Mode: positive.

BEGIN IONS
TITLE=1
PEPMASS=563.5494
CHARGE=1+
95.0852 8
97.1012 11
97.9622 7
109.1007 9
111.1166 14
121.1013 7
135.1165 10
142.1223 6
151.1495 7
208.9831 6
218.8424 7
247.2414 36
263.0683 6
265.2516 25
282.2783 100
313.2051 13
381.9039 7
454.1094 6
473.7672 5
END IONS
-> Composition C36H71N2O2+; not identified further. Class: Fatty Acyls. Confidence 1.00. Retention time: 25.9 min.

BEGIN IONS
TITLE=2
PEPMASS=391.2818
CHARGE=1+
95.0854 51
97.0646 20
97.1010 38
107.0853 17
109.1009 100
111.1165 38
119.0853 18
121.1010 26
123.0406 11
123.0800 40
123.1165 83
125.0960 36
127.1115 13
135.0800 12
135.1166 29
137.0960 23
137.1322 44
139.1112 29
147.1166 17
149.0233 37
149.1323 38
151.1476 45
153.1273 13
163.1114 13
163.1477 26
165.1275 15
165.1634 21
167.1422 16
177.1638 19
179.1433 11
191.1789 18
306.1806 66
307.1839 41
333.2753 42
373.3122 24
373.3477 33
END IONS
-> C24H39O4+; most likely C24H38O4 as [M+H]+. No structure assigned. Confidence 0.91. Retention time: 26.0 min.

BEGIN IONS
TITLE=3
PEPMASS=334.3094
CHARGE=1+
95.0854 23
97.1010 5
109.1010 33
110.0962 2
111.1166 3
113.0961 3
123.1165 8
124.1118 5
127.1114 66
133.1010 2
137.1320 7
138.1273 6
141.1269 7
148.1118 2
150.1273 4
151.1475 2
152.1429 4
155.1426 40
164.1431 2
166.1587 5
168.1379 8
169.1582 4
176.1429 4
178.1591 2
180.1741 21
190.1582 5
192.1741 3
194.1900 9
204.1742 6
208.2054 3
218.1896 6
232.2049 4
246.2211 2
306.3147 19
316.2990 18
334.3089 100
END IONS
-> Composition C22H40NO+; not identified further. Confidence 0.98. Retention time: 26.2 min.

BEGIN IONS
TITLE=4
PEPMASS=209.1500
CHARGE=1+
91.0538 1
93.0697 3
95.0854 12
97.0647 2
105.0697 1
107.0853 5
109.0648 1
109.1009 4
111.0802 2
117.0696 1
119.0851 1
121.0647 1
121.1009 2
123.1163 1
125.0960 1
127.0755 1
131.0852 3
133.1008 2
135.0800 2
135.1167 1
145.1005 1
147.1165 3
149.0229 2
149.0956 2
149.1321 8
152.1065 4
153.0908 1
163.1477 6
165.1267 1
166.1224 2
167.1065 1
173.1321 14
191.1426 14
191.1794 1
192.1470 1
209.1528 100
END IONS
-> Composition C13H21O2+; not identified further. Confidence 0.92. Retention time: 27.6 min.

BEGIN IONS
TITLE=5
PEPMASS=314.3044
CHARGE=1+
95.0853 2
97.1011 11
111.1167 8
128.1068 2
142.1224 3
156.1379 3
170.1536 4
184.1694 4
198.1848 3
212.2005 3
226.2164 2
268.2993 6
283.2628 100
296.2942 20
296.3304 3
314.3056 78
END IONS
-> C19H40NO2+; most likely C19H39NO2 as [M+H]+. No structure assigned. Confidence 0.97. Retention time: 28.1 min.

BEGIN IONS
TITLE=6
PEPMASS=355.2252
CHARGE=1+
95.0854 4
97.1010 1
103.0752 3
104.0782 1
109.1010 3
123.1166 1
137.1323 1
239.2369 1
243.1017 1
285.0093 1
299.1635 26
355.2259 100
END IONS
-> Ion formula probably C23H31O3+. Confidence 0.58. Retention time: 28.4 min.

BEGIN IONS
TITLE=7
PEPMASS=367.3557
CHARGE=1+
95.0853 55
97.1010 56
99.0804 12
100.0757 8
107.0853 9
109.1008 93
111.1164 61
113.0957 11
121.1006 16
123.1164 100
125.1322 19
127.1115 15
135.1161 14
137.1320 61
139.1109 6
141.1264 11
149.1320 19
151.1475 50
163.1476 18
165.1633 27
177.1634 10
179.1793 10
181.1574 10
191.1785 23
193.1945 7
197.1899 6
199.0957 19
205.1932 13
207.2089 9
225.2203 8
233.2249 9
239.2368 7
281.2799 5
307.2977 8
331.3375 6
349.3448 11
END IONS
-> Composition C24H47O2+; not identified further. Confidence 1.00. Retention time: 28.7 min.

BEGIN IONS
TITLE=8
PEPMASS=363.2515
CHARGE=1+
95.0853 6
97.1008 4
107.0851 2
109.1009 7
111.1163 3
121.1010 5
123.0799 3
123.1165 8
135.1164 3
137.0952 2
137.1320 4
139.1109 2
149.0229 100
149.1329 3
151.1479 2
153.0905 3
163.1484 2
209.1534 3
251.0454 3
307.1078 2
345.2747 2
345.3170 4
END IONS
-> C22H35O4+; most likely C22H34O4 as [M+H]+. No structure assigned. Confidence 0.96. Retention time: 28.8 min.

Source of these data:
Organism or sample type: Homo sapiens
MS platform: LTQ Orbitrap Velos
Sample metadata: material: primary human airway epithelial cells; method: lipidomics LC-MS/MS positive mode, HSS T3 column, LTQ Orbitrap Velos; treatment: icMERS-CoV infection; time: 36 h
Dataset: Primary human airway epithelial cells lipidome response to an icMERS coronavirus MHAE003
